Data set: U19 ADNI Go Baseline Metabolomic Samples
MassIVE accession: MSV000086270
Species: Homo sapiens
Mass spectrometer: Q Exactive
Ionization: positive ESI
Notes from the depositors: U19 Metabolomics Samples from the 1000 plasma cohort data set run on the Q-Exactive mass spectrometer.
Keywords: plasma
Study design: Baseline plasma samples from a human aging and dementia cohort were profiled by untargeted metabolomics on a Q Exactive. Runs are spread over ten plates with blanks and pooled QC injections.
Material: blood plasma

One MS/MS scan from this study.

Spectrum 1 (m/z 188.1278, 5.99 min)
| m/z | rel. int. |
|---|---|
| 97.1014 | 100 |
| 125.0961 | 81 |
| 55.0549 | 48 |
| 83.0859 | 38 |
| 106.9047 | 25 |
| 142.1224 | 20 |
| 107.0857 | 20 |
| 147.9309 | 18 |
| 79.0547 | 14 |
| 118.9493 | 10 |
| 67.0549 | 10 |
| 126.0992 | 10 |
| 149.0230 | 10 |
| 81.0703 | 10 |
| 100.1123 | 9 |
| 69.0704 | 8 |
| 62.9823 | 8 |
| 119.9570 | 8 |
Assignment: The ion is C9H18NO3+.
Peaks:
  142.1224: C8H16NO+ (loss of CH2O2)
  125.0961: C8H13O+ (loss of CH5NO2)
  107.0857: C8H11+ (loss of CH7NO3)
  100.1123: C6H14N+ (loss of C3H4O3)
  97.1014: C7H13+ (loss of C2H5NO3)
  83.0859: C6H11+
  81.0703: C6H9+
  79.0547: C6H7+
  69.0704: C5H9+
  67.0549: C5H7+
  55.0549: C4H7+
